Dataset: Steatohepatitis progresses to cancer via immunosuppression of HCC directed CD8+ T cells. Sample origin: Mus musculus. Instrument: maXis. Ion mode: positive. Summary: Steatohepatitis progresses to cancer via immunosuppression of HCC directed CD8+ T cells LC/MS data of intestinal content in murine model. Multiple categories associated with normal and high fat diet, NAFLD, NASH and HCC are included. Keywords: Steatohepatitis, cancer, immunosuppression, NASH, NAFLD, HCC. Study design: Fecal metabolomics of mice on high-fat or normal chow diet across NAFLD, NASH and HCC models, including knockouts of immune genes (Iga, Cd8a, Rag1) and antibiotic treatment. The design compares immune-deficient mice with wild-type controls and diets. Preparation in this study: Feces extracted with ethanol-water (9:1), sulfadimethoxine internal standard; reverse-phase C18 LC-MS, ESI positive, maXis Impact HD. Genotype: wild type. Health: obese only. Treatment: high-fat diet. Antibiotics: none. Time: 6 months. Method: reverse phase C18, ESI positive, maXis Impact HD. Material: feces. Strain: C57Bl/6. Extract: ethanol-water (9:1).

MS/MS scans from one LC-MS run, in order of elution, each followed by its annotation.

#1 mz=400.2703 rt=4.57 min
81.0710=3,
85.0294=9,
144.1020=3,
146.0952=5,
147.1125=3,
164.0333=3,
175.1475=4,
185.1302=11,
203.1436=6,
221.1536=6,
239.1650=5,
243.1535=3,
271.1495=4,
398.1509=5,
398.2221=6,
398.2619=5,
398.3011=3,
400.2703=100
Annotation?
Level 3: CAR 14:2;O2 | C21H37NO6 | [M+H]+. Only the carbons, unsaturation and extra oxygens of the chain are known.
Peak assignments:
81.0710 C6H9+
85.0294 C4H5O2+
144.1020 C7H14NO2+
175.1475 C13H19+
203.1436 C14H19O+
221.1536 C14H21O2+
239.1650 C14H23O3+
400.2703 precursor

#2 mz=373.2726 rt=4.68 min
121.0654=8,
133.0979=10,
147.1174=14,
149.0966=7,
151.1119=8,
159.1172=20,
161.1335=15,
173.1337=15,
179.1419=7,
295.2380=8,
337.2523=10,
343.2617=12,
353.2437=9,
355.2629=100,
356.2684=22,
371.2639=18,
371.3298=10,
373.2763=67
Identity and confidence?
The ion is C24H37O3+. Class: Steroids and steroid derivatives.
Peak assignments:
121.0654 C8H9O+
147.1174 C11H15+
149.0966 C10H13O+
151.1119 C10H15O+
159.1172 C12H15+
161.1335 C12H17+
337.2523 C24H33O+
355.2629 C24H35O2+
373.2763 precursor

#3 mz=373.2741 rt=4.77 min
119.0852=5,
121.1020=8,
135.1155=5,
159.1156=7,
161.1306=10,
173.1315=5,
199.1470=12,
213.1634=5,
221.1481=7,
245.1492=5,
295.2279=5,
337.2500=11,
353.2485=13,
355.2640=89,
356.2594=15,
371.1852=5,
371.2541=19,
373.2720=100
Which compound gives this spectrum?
The ion is C24H37O3+. Class: Steroids and steroid derivatives.
Peak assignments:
119.0852 C9H11+
121.1020 C9H13+
213.1634 C16H21+
295.2279 C18H31O3+
355.2640 C24H35O2+
373.2720 precursor

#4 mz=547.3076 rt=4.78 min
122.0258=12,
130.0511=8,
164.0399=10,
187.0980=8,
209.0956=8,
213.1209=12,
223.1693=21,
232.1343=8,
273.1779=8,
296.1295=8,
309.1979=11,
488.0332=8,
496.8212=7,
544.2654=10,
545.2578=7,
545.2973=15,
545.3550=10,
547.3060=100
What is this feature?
Unknown.

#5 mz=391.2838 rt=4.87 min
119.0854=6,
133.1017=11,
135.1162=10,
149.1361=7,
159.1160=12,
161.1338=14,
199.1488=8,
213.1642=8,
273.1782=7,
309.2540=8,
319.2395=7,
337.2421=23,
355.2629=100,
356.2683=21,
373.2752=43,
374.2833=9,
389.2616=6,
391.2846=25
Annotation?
The ion is C24H39O4+. Class: Steroids and steroid derivatives.
Peak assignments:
119.0854 C9H11+
133.1017 C10H13+
135.1162 C10H15+
199.1488 C15H19+
213.1642 C16H21+
355.2629 C24H35O2+
373.2752 C24H37O3+
391.2846 precursor

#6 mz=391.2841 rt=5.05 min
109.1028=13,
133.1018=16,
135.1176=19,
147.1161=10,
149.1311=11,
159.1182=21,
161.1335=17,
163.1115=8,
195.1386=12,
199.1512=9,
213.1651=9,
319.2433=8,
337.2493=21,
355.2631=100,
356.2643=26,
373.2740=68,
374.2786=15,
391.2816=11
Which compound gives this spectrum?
The ion is C24H39O4+. Class: Steroids and steroid derivatives.
Peak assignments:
133.1018 C10H13+
135.1176 C10H15+
147.1161 C11H15+
161.1335 C12H17+
163.1115 C11H15O+
195.1386 C12H19O2+
213.1651 C16H21+
319.2433 C24H31+
355.2631 C24H35O2+
373.2740 C24H37O3+
391.2816 precursor

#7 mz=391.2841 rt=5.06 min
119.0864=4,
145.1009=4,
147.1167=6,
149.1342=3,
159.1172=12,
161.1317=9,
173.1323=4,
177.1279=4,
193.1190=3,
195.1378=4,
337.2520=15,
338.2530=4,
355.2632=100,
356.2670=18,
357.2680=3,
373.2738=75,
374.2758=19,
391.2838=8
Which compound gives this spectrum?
The ion is C24H39O4+. Class: Steroids and steroid derivatives.
Peak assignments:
119.0864 C9H11+
145.1009 C11H13+
147.1167 C11H15+
159.1172 C12H15+
173.1323 C13H17+
337.2520 C24H33O+
355.2632 C24H35O2+
373.2738 C24H37O3+
391.2838 precursor

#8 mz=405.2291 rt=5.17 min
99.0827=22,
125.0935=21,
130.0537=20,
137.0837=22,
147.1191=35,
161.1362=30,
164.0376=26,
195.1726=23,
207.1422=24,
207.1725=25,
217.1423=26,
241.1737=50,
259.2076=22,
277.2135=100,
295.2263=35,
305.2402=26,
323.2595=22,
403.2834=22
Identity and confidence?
Not annotated.

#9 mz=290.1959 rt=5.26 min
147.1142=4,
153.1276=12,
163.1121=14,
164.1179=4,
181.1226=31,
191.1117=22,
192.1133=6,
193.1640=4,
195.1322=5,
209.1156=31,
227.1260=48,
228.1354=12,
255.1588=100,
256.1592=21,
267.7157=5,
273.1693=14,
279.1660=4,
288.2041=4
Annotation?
The ion is C14H28NO5+.
Peak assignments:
153.1276 C10H17O+
163.1121 C11H15O+
181.1226 C11H17O2+
255.1588 C14H23O4+
273.1693 C14H25O5+

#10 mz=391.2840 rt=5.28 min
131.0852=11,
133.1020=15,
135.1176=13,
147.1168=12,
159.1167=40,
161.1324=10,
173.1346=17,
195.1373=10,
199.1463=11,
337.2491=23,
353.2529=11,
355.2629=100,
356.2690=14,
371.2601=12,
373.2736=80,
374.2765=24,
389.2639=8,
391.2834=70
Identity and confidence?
The ion is C24H39O4+. Class: Steroids and steroid derivatives.
Peak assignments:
131.0852 C10H11+
133.1020 C10H13+
135.1176 C10H15+
147.1168 C11H15+
159.1167 C12H15+
161.1324 C12H17+
195.1373 C12H19O2+
355.2629 C24H35O2+
373.2736 C24H37O3+
391.2834 precursor

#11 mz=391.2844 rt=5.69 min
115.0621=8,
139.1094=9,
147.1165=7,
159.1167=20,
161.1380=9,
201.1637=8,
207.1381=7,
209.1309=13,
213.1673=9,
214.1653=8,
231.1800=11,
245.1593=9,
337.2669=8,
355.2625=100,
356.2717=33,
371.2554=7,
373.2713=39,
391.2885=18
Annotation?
The ion is C24H39O4+. Class: Steroids and steroid derivatives.
Peak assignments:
147.1165 C11H15+
159.1167 C12H15+
201.1637 C15H21+
207.1381 C13H19O2+
355.2625 C24H35O2+
356.2717 C24H36O2+•
391.2885 precursor

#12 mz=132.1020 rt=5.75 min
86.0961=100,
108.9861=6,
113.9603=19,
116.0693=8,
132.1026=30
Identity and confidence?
Ion C6H14NO2+, likely [M+H]+ of C6H13NO2; structure open. Class: Carboxylic acids and derivatives.
Peak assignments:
86.0961 C5H12N+
132.1026 precursor
Possible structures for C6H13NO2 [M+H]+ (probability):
0.30 Isoleucine, CCC(C)C(N)C(=O)O
0.04 Leucine, CC(C)CC(N)C(=O)O
0.66 not listed
